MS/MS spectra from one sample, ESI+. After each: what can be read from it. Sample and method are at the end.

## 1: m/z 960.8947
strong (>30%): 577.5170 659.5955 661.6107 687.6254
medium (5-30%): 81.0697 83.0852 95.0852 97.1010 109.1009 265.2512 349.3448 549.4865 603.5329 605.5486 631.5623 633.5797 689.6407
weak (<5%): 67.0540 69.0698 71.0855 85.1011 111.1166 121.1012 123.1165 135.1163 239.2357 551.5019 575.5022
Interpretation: triacylglycerol; TG 58:2; C61H114O6; [M+NH4]+.
Annotated peaks: m/z 69.0698 C5H9+ | m/z 81.0697 C6H9+ | m/z 83.0852 C6H11+ | m/z 95.0852 C7H11+ | m/z 97.1010 C7H13+ | m/z 109.1009 C8H13+ | m/z 265.2512 C18H33O+ | m/z 349.3448 C24H45O+ | m/z 549.4865 C35H65O4+ | m/z 577.5170 C37H69O4+ | m/z 603.5329 C39H71O4+ | m/z 605.5486 C39H73O4+ | m/z 631.5623 C41H75O4+ | m/z 633.5797 C41H77O4+ | m/z 659.5955 C43H79O4+ | m/z 661.6107 C43H81O4+ | m/z 687.6254 C45H83O4+ | m/z 689.6407 C45H85O4+

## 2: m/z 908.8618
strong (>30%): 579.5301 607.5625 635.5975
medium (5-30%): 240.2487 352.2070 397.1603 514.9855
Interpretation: [M+NH4]+ of TG 54:0, C57H110O6 (rule-based lipid annotation).
Annotated peaks: m/z 579.5301 C37H71O4+ | m/z 607.5625 C39H75O4+ | m/z 635.5975 C41H79O4+

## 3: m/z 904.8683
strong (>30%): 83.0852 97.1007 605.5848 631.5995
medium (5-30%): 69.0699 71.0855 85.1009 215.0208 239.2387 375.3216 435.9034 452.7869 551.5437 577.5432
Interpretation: C58H114NO5+; most likely C58H110O5 as [M+NH4]+. No structure assigned. Class: Glycerolipids.
Annotated peaks: m/z 69.0699 C5H9+ | m/z 71.0855 C5H11+ | m/z 83.0852 C6H11+ | m/z 85.1009 C6H13+ | m/z 97.1007 C7H13+ | m/z 605.5848 C40H77O3+ | m/z 631.5995 C42H79O3+

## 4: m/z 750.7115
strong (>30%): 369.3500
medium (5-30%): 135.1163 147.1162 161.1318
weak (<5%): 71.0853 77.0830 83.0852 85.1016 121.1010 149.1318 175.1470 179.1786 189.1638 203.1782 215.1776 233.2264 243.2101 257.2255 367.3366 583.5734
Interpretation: [M+NH4]+ of CE 24:2, C51H88O2 (rule-based lipid annotation).
Annotated peaks: m/z 135.1163 C10H15+ | m/z 147.1162 C11H15+ | m/z 161.1318 C12H17+ | m/z 175.1470 C13H19+ | m/z 243.2101 C18H27+ | m/z 257.2255 C19H29+ | m/z 369.3500 C27H45+

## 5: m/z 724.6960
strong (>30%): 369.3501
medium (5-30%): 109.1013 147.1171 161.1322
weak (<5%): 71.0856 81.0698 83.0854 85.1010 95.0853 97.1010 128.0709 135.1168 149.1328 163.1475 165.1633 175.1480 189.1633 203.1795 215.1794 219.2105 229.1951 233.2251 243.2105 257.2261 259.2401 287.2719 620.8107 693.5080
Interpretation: [M+NH4]+ of CE 22:1, C49H86O2 (rule-based lipid annotation).
Annotated peaks: m/z 95.0853 C7H11+ | m/z 109.1013 C8H13+ | m/z 135.1168 C10H15+ | m/z 147.1171 C11H15+ | m/z 149.1328 C11H17+ | m/z 161.1322 C12H17+ | m/z 369.3501 C27H45+

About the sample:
Sample origin: Homo sapiens
MS platform: Thermo Q Exactive Orbitrap
Preparation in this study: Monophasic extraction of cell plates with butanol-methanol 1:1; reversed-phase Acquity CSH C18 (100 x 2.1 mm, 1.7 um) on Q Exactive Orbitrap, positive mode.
Run details: material: prostate cancer cells; genotype: empty vector control; extract: butanol-methanol 1:1; strain: CWR22res; condition: CWR22res_EV
Study: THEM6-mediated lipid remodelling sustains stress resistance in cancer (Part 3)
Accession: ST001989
